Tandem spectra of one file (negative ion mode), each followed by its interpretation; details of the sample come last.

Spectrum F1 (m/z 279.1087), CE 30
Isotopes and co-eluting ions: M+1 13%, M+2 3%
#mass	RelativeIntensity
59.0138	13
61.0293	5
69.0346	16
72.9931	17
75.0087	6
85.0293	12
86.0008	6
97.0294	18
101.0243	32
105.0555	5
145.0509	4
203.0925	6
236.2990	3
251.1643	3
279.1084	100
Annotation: Composition C11H19O8-; not identified further. Retention 350 s.
Peak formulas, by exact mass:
59.0138 = C2H3O2-
61.0293 = C2H5O2-
69.0346 = C4H5O-
72.9931 = C2HO3-
75.0087 = C2H3O3-
85.0293 = C4H5O2-
97.0294 = C5H5O2-
101.0243 = C4H5O3-
105.0555 = C4H9O3-
145.0509 = C6H9O4-
203.0925 = C9H15O5- loss of C2H4O3
279.1084 = precursor

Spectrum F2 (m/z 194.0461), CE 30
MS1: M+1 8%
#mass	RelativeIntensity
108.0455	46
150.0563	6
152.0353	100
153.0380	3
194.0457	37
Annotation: C9H8NO4-; most likely C9H9NO4 as [M-H]-. No structure assigned. Likely class: Benzene and substituted derivatives. Retention 294 s.
Chance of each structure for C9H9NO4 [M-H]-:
4-acetamido-3-hydroxybenzoic acid, CC(=O)Nc1ccc(C(=O)O)cc1O 0.10
3-Acetamido-4-hydroxybenzoic acid, CC(=O)Nc1cc(C(=O)O)ccc1O 0.04
other 0.86
Peak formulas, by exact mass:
108.0455 = C6H6NO- loss of C3H2O3
150.0563 = C8H8NO2- loss of CO2
152.0353 = C7H6NO3- loss of C2H2O
194.0457 = precursor

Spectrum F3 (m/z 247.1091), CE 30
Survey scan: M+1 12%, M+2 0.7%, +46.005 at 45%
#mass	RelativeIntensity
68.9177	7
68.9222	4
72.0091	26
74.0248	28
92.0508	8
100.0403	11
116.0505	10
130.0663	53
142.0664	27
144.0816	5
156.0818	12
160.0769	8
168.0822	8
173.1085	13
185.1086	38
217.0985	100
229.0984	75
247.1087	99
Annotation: C13H15N2O3-; most likely C13H16N2O3 as [M-H]-. No structure assigned. Retention 287 s.
Chance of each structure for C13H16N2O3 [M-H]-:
2-amino-3-[2-(2-hydroxyethyl)-1H-indol-3-yl]propanoic acid, NC(Cc1c(CCO)[nH]c2ccccc12)C(=O)O 0.34
NC(CC12OCCC1Nc1ccccc12)C(=O)O 0.09
NC(CC12CCOC1Nc1ccccc12)C(=O)O 0.06
NC(CC12COCC1Nc1ccccc12)C(=O)O 0.04
other 0.47
Peak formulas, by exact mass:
72.0091 = C2H2NO2-
74.0248 = C2H4NO2-
92.0508 = C6H6N-
100.0403 = C4H6NO2-
116.0505 = C8H6N-
130.0663 = C9H8N-
142.0664 = C10H8N-
144.0816 = C10H10N-
156.0818 = C11H10N- loss of C2H5NO3
160.0769 = C10H10NO- loss of C3H5NO2
168.0822 = C12H10N- loss of CH5NO3
173.1085 = C11H13N2- loss of C2H2O3
185.1086 = C12H13N2- loss of CH2O3
217.0985 = C12H13N2O2- loss of CH2O
229.0984 = C13H13N2O2- loss of H2O
247.1087 = precursor

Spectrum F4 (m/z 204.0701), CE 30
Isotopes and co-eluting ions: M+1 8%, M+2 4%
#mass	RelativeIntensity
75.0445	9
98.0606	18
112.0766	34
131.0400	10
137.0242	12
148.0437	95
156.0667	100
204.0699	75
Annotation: Composition C8H14NO3S-; not identified further. Likely class: Carboxylic acids and derivatives. Retention 353 s.
Peak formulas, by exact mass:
75.0445 = C3H7O2-
98.0606 = C5H8NO-
112.0766 = C6H10NO- loss of C2H4O2S
148.0437 = C5H10NO2S- loss of C3H4O
156.0667 = C7H10NO3- loss of CH4S
204.0699 = precursor

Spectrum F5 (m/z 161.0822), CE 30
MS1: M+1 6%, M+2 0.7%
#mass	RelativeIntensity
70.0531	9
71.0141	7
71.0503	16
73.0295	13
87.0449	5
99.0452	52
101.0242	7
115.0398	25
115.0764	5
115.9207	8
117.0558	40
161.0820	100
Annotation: Composition C7H13O4-; not identified further. Retention 309 s.
Peak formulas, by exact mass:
71.0141 = C3H3O2- loss of C4H10O2
71.0503 = C4H7O- loss of C3H6O3
73.0295 = C3H5O2- loss of C4H8O2
87.0449 = C4H7O2- loss of C3H6O2
99.0452 = C5H7O2- loss of C2H6O2
101.0242 = C4H5O3- loss of C3H8O
115.0398 = C5H7O3- loss of C2H6O
115.0764 = C6H11O2- loss of CH2O2
117.0558 = C5H9O3- loss of C2H4O
161.0820 = precursor

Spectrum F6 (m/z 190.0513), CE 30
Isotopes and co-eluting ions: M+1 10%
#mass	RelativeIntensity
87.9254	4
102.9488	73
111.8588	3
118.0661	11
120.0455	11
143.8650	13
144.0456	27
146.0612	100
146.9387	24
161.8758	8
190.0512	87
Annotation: Composition C10H8NO3-; not identified further. Likely class: Indoles and derivatives. Retention 326 s.
Peak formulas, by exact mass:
118.0661 = C8H8N- loss of C2O3
120.0455 = C7H6NO- loss of C3H2O2
144.0456 = C9H6NO- loss of CH2O2
146.0612 = C9H8NO- loss of CO2
190.0512 = precursor

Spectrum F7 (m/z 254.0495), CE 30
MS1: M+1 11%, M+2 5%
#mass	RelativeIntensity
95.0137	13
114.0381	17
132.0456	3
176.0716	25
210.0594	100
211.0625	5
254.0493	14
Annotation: C11H12NO4S-; most likely C11H13NO4S as [M-H]-. No structure assigned. Retention 319 s.
Chance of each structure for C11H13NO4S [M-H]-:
4-(furan-2-carbonylamino)thiane-4-carboxylic acid, O=C(NC1(C(=O)O)CCSCC1)c1ccco1 0.10
CC1(C)SC(c2ccc(C=O)o2)NC1C(=O)O (in silico) 0.04
other 0.86
Peak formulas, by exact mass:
95.0137 = C5H3O2-
114.0381 = C5H8NS-
176.0716 = C10H10NO2- loss of CH2O2S
210.0594 = C10H12NO2S- loss of CO2
254.0493 = precursor

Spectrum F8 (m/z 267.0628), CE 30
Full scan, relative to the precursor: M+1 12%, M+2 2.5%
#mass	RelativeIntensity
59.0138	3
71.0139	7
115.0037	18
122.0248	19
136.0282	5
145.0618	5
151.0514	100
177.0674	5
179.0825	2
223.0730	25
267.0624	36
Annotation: C11H11N2O6-; most likely C11H12N2O6 as [M-H]-. No structure assigned. Retention 276 s.
Peak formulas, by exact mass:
71.0139 = C3H3O2-
115.0037 = C4H3O4-
122.0248 = C6H4NO2-
151.0514 = C7H7N2O2-
177.0674 = C9H9N2O2- loss of C2H2O4
223.0730 = C10H11N2O4- loss of CO2
267.0624 = precursor

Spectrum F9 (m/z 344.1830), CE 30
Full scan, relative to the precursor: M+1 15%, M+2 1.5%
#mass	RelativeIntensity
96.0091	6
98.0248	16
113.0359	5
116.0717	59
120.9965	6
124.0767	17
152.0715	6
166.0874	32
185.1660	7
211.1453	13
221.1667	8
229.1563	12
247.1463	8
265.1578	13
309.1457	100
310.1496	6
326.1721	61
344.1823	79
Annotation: C15H26N3O6-; most likely C15H27N3O6 as [M-H]-. No structure assigned. Likely class: Polypeptides. Retention 332 s.
Chance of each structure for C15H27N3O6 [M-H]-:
Asp-Leu-Val, CC(C)CC(NC(=O)C(N)CC(=O)O)C(=O)NC(C(=O)O)C(C)C 0.08
Asp-Val-Ile, CCC(C)C(NC(=O)C(NC(=O)C(N)CC(=O)O)C(C)C)C(=O)O 0.07
Asp-Val-Leu, CC(C)CC(NC(=O)C(NC(=O)C(N)CC(=O)O)C(C)C)C(=O)O 0.06
Asp-Ile-Val, CCC(C)C(NC(=O)C(N)CC(=O)O)C(=O)NC(C(=O)O)C(C)C 0.04
other 0.75
Peak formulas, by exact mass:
96.0091 = C4H2NO2-
98.0248 = C4H4NO2-
113.0359 = C4H5N2O2-
116.0717 = C5H10NO2-
124.0767 = C7H10NO-
152.0715 = C8H10NO2-
166.0874 = C9H12NO2-
185.1660 = C10H21N2O-
211.1453 = C11H19N2O2-
221.1667 = C13H21N2O-
229.1563 = C11H21N2O3-
309.1457 = C15H21N2O5- loss of H2O + NH3
326.1721 = C15H24N3O5- loss of H2O
344.1823 = precursor

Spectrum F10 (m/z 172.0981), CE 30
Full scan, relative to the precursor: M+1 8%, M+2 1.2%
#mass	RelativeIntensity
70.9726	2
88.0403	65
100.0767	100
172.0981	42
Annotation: C8H14NO3-; most likely C8H15NO3 as [M-H]-. No structure assigned. Retention 317 s.
Chance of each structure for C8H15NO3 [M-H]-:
isovalerylalanine, CC(C)CC(=O)NC(C)C(=O)O 0.12
other 0.88
Peak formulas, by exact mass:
88.0403 = C3H6NO2- loss of C5H8O
100.0767 = C5H10NO- loss of C3H4O2
172.0981 = precursor

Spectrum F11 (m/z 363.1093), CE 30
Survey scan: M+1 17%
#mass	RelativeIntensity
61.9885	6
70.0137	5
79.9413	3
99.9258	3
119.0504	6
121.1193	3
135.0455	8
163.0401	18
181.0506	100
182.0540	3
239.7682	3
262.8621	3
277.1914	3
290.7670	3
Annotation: Composition C18H19O8-; not identified further. Retention 274 s.
Peak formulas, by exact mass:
119.0504 = C8H7O-
135.0455 = C8H7O2-
163.0401 = C9H7O3-
181.0506 = C9H9O4-

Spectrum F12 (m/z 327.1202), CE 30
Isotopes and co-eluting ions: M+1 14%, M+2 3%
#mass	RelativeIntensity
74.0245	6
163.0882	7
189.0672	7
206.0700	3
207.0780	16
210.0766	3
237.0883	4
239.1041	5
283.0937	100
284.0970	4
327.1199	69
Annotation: C14H19N2O7-; most likely C14H20N2O7 as [M-H]-. No structure assigned. Likely class: Carboxylic acids and derivatives. Retention 325 s.
Chance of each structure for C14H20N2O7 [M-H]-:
COC1=C(NC(C(=O)O)C(C)O)CC(CO)=CC1=NCC(=O)O 0.23
other 0.77
Peak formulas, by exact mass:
74.0245 = C2H4NO2-
163.0882 = C9H11N2O-
189.0672 = C10H9N2O2-
207.0780 = C10H11N2O3-
237.0883 = C11H13N2O4- loss of C3H6O3
239.1041 = C11H15N2O4- loss of C3H4O3
283.0937 = C12H15N2O6- loss of C2H4O
327.1199 = precursor

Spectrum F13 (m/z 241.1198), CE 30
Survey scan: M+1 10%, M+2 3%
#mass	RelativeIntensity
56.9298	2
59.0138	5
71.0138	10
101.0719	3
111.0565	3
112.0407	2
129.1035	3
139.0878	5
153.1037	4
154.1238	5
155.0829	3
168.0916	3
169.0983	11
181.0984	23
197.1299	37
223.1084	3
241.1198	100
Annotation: Composition C11H17N2O4-; not identified further. Retention 328 s.
Peak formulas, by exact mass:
59.0138 = C2H3O2-
71.0138 = C3H3O2-
101.0719 = C4H9N2O-
111.0565 = C5H7N2O-
112.0407 = C5H6NO2-
129.1035 = C6H13N2O-
139.0878 = C7H11N2O-
153.1037 = C8H13N2O- loss of C3H4O3
154.1238 = C9H16NO- loss of C2HNO3
155.0829 = C7H11N2O2- loss of C4H6O2
169.0983 = C8H13N2O2- loss of C3H4O2
181.0984 = C9H13N2O2- loss of C2H4O2
197.1299 = C10H17N2O2- loss of CO2
223.1084 = C11H15N2O3- loss of H2O
241.1198 = precursor

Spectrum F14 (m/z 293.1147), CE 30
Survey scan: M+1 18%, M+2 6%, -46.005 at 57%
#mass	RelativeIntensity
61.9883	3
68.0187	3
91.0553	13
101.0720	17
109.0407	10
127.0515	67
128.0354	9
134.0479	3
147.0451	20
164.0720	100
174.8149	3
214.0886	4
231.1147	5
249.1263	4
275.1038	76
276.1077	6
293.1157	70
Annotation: Composition C14H17N2O5-; not identified further. Likely class: Carboxylic acids and derivatives. Retention 285 s.
Peak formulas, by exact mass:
91.0553 = C7H7-
101.0720 = C4H9N2O-
109.0407 = C5H5N2O-
127.0515 = C5H7N2O2-
128.0354 = C5H6NO3-
147.0451 = C9H7O2-
164.0720 = C9H10NO2-
275.1038 = C14H15N2O4- loss of H2O
293.1157 = precursor

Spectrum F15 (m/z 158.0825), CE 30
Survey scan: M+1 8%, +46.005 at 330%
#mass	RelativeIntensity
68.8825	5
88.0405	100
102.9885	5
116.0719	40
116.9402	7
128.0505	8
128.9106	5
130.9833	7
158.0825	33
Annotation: C7H12NO3-; most likely C7H13NO3 as [M-H]-. No structure assigned. Retention 270 s.
Peak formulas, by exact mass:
88.0405 = C3H6NO2- loss of C4H6O
116.0719 = C5H10NO2- loss of C2H2O
158.0825 = precursor

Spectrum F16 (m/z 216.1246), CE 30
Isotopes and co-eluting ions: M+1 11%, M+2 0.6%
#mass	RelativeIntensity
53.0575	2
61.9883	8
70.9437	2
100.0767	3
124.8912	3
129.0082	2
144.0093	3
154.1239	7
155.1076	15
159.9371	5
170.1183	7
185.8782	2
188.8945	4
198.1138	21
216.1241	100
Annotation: Composition C10H18NO4-; not identified further. Likely class: Carboxylic acids and derivatives. Retention 281 s.
Peak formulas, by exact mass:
100.0767 = C5H10NO-
154.1239 = C9H16NO- loss of CH2O3
155.1076 = C9H15O2- loss of CH3NO2
170.1183 = C9H16NO2- loss of CH2O2
198.1138 = C10H16NO3- loss of H2O
216.1241 = precursor

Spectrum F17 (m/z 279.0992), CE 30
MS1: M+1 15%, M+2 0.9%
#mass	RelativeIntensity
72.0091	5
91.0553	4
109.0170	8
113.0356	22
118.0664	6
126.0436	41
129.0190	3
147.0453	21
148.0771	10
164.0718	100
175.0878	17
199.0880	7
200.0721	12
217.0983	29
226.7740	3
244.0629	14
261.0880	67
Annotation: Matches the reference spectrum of Asp-Phe. Formula C13H16N2O5, ion [M-H]-, structure c1cccc(CC(N=C(O)C(N)CC(=O)O)C(=O)O)c1. Compound class: Carboxylic acids and derivatives. Retention 279 s.
Peak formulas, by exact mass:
72.0091 = C2H2NO2-
91.0553 = C7H7- from *Cc1ccccc1
113.0356 = C4H5N2O2-
118.0664 = C8H8N-
126.0436 = C5H6N2O2-•
147.0453 = C9H7O2- from *C(Cc1ccccc1)C(=O)O
148.0771 = C9H10NO-
164.0718 = C9H10NO2-
175.0878 = C10H11N2O-
199.0880 = C12H11N2O- loss of CH4O4
200.0721 = C12H10NO2- loss of CH5NO3
217.0983 = C12H13N2O2- loss of CH2O3
261.0880 = C13H13N2O4- loss of H2O

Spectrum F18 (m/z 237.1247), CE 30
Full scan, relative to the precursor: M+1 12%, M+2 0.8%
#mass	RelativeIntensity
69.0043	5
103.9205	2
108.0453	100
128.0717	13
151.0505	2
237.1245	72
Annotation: Ion formula probably C12H17N2O3-. Retention 354 s.
Peak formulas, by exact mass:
108.0453 = C6H6NO-
128.0717 = C6H10NO2-
237.1245 = precursor

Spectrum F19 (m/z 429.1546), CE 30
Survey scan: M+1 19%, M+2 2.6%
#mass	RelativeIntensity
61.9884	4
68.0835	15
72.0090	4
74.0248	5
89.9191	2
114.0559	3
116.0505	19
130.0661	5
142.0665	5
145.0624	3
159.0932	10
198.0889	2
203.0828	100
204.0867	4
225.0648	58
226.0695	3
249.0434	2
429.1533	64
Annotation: Composition C22H22N4NaO4-; not identified further. This ion alone may not settle the call. Retention 272 s.
Peak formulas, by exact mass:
74.0248 = C2H4NO2-
116.0505 = C8H6N-
130.0661 = C9H8N-
142.0665 = C10H8N-
159.0932 = C10H11N2-
203.0828 = C11H11N2O2-
225.0648 = C11H10N2NaO2-
429.1533 = precursor

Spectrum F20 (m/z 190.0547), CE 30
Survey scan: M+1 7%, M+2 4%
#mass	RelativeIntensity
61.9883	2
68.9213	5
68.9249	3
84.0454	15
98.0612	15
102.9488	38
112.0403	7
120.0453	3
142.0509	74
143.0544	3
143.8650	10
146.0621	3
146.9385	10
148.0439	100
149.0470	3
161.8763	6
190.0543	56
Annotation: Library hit: N-acetyl-dl-methionine; C7H13NO3S; [M-H]-; C(C)(=O)NC(CCSC)C(=O)O. Isomers are not excluded. (Organic acids and derivatives / Carboxylic acids and derivatives). Retention 287 s.
Peak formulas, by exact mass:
84.0454 = C4H6NO-
98.0612 = C5H8NO- loss of C2H4O2S
112.0403 = C5H6NO2- loss of C2H6OS
142.0509 = C6H8NO3- loss of CH4S
148.0439 = C5H10NO2S- loss of C2H2O
190.0543 = precursor

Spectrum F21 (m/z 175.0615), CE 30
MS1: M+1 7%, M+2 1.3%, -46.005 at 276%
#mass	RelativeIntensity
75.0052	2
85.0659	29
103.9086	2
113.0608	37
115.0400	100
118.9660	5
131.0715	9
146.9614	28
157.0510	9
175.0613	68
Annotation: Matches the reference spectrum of 2-Isopropylmalic acid. Formula C7H12O5, ion [M-H]-, structure CC(C)C(O)(CC(=O)O)C(=O)O. Retention 309 s.
Peak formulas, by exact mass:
85.0659 = C5H9O- loss of C2H2O4
113.0608 = C6H9O2- loss of CH2O3
115.0400 = C5H7O3- from *C(O)(C(=O)O)C(C)C
131.0715 = C6H11O3- loss of CO2
157.0510 = C7H9O4- loss of H2O
175.0613 = precursor

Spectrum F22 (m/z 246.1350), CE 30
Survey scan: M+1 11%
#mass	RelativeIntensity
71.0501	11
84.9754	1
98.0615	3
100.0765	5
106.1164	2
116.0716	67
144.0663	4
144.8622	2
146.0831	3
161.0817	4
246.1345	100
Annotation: C11H20NO5-; most likely C11H21NO5 as [M-H]-. No structure assigned. Retention 315 s.
Chance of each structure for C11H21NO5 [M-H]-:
5-[(2,4-dihydroxy-3,3-dimethylbutanoyl)amino]pentanoic acid, CC(C)(CO)C(O)C(=O)NCCCCC(=O)O (in silico) 0.21
other 0.79
Peak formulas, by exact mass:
71.0501 = C4H7O-
98.0615 = C5H8NO-
100.0765 = C5H10NO-
116.0716 = C5H10NO2-
144.0663 = C6H10NO3-
146.0831 = C6H12NO3-
161.0817 = C7H13O4- loss of C4H7NO
246.1345 = precursor

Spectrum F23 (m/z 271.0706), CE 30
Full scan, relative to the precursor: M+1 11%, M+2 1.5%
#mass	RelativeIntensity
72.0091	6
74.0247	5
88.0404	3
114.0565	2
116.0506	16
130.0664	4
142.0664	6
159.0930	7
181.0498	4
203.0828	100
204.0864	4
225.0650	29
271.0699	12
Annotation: Composition C12H12N2NaO4-; not identified further. This ion alone may not settle the call. Retention 271 s.
Peak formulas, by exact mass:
72.0091 = C2H2NO2-
74.0247 = C2H4NO2-
116.0506 = C8H6N-
142.0664 = C10H8N-
159.0930 = C10H11N2-
181.0498 = C9H9O4- loss of C3H3N2Na
203.0828 = C11H11N2O2- loss of CHNaO2
225.0650 = C11H10N2NaO2- loss of CH2O2
271.0699 = precursor

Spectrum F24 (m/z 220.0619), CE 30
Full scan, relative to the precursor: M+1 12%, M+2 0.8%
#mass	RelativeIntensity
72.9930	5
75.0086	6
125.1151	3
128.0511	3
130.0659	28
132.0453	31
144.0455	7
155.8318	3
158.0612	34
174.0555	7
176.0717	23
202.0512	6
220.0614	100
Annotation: Level 3: related to the [M-H]- ion of Indolelactic acid, O=C(O)C(O)Cc1c[nH]c2ccccc12, with +O (+15.9949 Da). So [M-H]- of C11H11NO4. Treat the relationship as a lead only. Retention 347 s.
Peak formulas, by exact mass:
72.9930 = C2HO3-
75.0086 = C2H3O3-
128.0511 = C9H6N- loss of C2H4O4
130.0659 = C9H8N- loss of C2H2O4
132.0453 = C8H6NO- loss of C3H4O3
144.0455 = C9H6NO- loss of C2H4O3
158.0612 = C10H8NO- loss of CH2O3
174.0555 = C10H8NO2- loss of CH2O2
202.0512 = C11H8NO3- loss of H2O
220.0614 = precursor

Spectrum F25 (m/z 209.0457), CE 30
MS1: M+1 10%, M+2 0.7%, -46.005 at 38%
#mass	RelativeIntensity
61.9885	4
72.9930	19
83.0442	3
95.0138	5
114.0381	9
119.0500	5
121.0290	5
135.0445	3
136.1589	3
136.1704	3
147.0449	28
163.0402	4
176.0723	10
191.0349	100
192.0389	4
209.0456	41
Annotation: Composition C10H9O5-; not identified further. Retention 354 s.
Peak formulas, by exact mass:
72.9930 = C2HO3-
95.0138 = C5H3O2-
119.0500 = C8H7O- loss of C2H2O4
121.0290 = C7H5O2- loss of C3H4O3
147.0449 = C9H7O2- loss of CH2O3
191.0349 = C10H7O4- loss of H2O
209.0456 = precursor

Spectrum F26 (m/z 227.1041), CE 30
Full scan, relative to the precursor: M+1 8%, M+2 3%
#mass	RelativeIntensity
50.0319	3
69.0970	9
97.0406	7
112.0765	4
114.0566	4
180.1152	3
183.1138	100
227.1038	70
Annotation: C10H15N2O4-; most likely C10H16N2O4 as [M-H]-. No structure assigned. Likely class: Carboxylic acids and derivatives. Retention 292 s.
Chance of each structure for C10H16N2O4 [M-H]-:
CC(C)CC1NC(=O)C(CC(=O)O)NC1=O 0.14
2-(5-butan-2-yl-3,6-dioxopiperazin-2-yl)acetic acid, CCC(C)C1NC(=O)C(CC(=O)O)NC1=O (in silico) 0.08
other 0.78
Peak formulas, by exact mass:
97.0406 = C4H5N2O-
114.0566 = C5H8NO2-
183.1138 = C9H15N2O2- loss of CO2
227.1038 = precursor

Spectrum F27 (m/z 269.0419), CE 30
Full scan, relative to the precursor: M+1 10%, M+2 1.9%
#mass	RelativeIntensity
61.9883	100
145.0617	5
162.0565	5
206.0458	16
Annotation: Composition C10H9N2O7-; not identified further. Retention 312 s.
Peak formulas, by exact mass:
162.0565 = C9H8NO2-

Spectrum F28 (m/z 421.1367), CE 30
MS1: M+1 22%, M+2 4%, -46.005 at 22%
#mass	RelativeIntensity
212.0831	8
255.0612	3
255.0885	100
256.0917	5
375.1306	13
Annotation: Composition C18H21N4O8-; not identified further. Likely class: Pteridines and derivatives. Retention 352 s.
Peak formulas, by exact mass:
212.0831 = C12H10N3O-
255.0885 = C13H11N4O2-
375.1306 = C17H19N4O6- loss of CH2O2

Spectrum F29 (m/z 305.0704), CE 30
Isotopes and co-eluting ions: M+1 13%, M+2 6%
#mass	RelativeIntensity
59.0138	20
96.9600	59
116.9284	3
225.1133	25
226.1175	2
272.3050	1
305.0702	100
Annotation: C12H17O7S-; most likely C12H18O7S as [M-H]-. No structure assigned. Retention 340 s.
Chance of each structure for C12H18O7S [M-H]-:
Sulfo jasmonate, O=C(O)CC1CCC(=O)C1CC=CCCOS(=O)(=O)O 0.30
CC(C=CCC1C(=O)CCC1CC(=O)O)OS(=O)(=O)O 0.07
other 0.63
Peak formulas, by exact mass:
59.0138 = C2H3O2-
96.9600 = HO4S-
225.1133 = C12H17O4- loss of SO3
305.0702 = precursor

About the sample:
Acquired on: Thermo Scientific Q Exactive Plus
